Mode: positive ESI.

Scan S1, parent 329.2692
vs (> 50 %):
67.0547 [C5H7+]; 81.0702 [C6H9+]; 95.0857 [C7H11+]; 109.1016 [C8H13+]; 279.2324 [C18H31O2+ loss of CH6O2]
s (20–50 %):
69.0703 [C5H9+]; 121.1017; 123.1173 [C9H15+]; 135.1174 [C10H15+]; 261.2218 [C18H29O+ loss of CH8O3]
ID: C19H37O4+; most likely C19H36O4 as [M+H]+. No structure assigned. Retention time: 5.2 min.

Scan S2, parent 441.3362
vs (> 50 %):
81.0702 [C6H9+]; 95.0858 [C7H11+]; 107.0859 [C8H11+]; 109.1016 [C8H13+]; 121.1017; 135.1175 [C10H15+]; 149.1330 [C11H17+]; 165.0915; 177.1644 [C13H21+]; 201.1648 [C15H21+]
ID: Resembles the [M+H-2H2O]+ spectrum of Obeticholic acid (CCC1C(O)C2C3CCC(C(C)CCC(=O)O)C3(C)CCC2C2(C)CCC(O)CC12, m/z 385.3101); the precursor differs by +C3H4O. Ion formula C29H45O3+. The scaffold is a hypothesis. Retention time: 5.3 min.

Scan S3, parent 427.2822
vs (> 50 %):
427.2816 [precursor]
s (20–50 %):
81.0702 [C6H9+]; 95.0858 [C7H11+]; 107.0859 [C8H11+]; 109.1016 [C8H13+]; 119.0861 [C9H11+]; 149.0965 [C10H13O+]; 189.1647 [C14H21+]; 202.1236; 205.1595 [C14H21O+]
ID: methyl (3alpha)-3-hydroxy-12-oxocholan-24-oate, COC(=O)CCC(C)C1CCC2C3CCC4CC(O)CCC4(C)C3CC(=O)C12C or a close isomer (C25H40O4, [M+Na]+). Class: Steroids and steroid derivatives. Another ion of the same compound would help confirm this. Retention time: 5.2 min.

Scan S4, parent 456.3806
vs (> 50 %):
72.0812 [C4H10N+]; 76.0761 [C3H10NO+]; 175.1447 [C8H19N2O2+]
m (5–20 %):
58.0657 [C3H8N+]; 81.0702 [C6H9+]; 95.0858 [C7H11+]; 109.1016 [C8H13+]; 121.1017; 157.1340 [C8H17N2O+]; 165.0915 [C10H13O2+]
ID: Ion formula probably C25H50N3O4+. Retention time: 5.3 min.

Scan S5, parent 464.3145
vs (> 50 %):
292.3005 [C20H38N+]; 310.3111 [C20H40NO+]
s (20–50 %):
293.3040; 446.3040; 464.3143 [precursor]
m (5–20 %):
81.0702 [C6H9+]; 84.0811 [C5H10N+]; 95.0858 [C7H11+]; 109.1016 [C8H13+]; 311.3146
ID: Level 3: C23H46NO6P | [M+H]+ | LPE O-18:2 or isomer. Retention time: 5.3 min.

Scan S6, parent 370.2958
vs (> 50 %):
370.2960 [precursor]
s (20–50 %):
60.0450 [C2H6NO+]; 95.0858 [C7H11+]
m (5–20 %):
67.0547 [C5H7+]; 70.0656 [C4H8N+]; 81.0702 [C6H9+]; 109.1016 [C8H13+]; 121.1017; 123.1174 [C9H15+]; 328.2854 [C19H38NO3+ loss of C2H2O]
ID: Ion formula probably C21H40NO4+. Retention time: 5.2 min.

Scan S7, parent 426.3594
vs (> 50 %):
85.0287 [C4H5O2+]
s (20–50 %):
165.0915 [C10H13O2+]; 426.3587 [precursor]
m (5–20 %):
60.0813 [C3H10N+]; 81.0702 [C6H9+]; 95.0857 [C7H11+]; 109.1016 [C8H13+]; 151.0758 [C9H11O2+]
w (≤ 5 %):
86.0320; 121.1017
ID: [M+H]+ of CAR 18:1, C25H47NO4 (rule-based lipid annotation). Double-bond position and branching are not determined. Retention time: 5.4 min.

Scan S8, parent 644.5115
vs (> 50 %):
67.0547 [C5H7+]; 81.0702 [C6H9+]; 95.0858 [C7H11+]; 107.0859 [C8H11+]; 109.1016 [C8H13+]; 121.1017; 135.1175 [C10H15+]; 277.2168 [C18H29O2+]
s (20–50 %):
93.0701 [C7H9+]; 295.2273 [C18H31O3+]
ID: C36H70NO8+; most likely C36H66O8 as [M+NH4]+. No structure assigned. Retention time: 5.3 min.

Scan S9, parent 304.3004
vs (> 50 %):
91.0544 [C7H7+]; 304.3006 [precursor]
s (20–50 %):
212.2381 [C14H30N+ loss of C7H8]
m (5–20 %):
58.0657 [C3H8N+]
w (≤ 5 %):
80.0498; 92.0578; 109.1016; 213.2415
ID: The ion is C21H38N+. Class: Benzene and substituted derivatives. Retention time: 5.2 min.

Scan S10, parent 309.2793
vs (> 50 %):
57.0704 [C4H9+]; 69.0703 [C5H9+]; 71.0860 [C5H11+]; 81.0702 [C6H9+]; 83.0858 [C6H11+]; 95.0858 [C7H11+]; 97.1015 [C7H13+]; 109.1016 [C8H13+]; 123.1173 [C9H15+]
s (20–50 %):
67.0547 [C5H7+]
ID: The ion is C20H37O2+. Class: Fatty Acyls. Retention time: 5.4 min.

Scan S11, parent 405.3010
vs (> 50 %):
145.1018 [C11H13+]; 309.2584 [C23H33+ loss of C2H8O4]; 355.2639 [C24H35O2+ loss of CH6O2]
s (20–50 %):
81.0702 [C6H9+]; 95.0858 [C7H11+]; 149.1330 [C11H17+]; 310.2617; 337.2533 [C24H33O+ loss of CH8O3]; 369.2796 [C25H37O2+ loss of 2 H2O]; 373.2746 [C24H37O3+ loss of CH4O]
ID: Tentative: methyl (3alpha)-3-hydroxy-12-oxocholan-24-oate (C25H40O4, [M+H]+), COC(=O)CCC(C)C1CCC2C3CCC4CC(O)CCC4(C)C3CC(=O)C12C, or a close isomer. Retention time: 5.2 min.

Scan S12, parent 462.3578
vs (> 50 %):
151.0759 [C9H11O2+]
s (20–50 %):
191.1075 [C12H15O2+]
m (5–20 %):
81.0702 [C6H9+]; 95.0858 [C7H11+]; 109.1016 [C8H13+]; 135.1175 [C10H15+]; 152.0791; 165.0915 [C10H13O2+]; 177.0917 [C11H13O2+]; 205.1231 [C13H17O2+]
ID: C28H48NO4+; most likely C28H44O4 as [M+NH4]+. No structure assigned. Retention time: 5.4 min.

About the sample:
Organism or sample type: Mus musculus
Instrument: Q Exactive
Material: feces
Title: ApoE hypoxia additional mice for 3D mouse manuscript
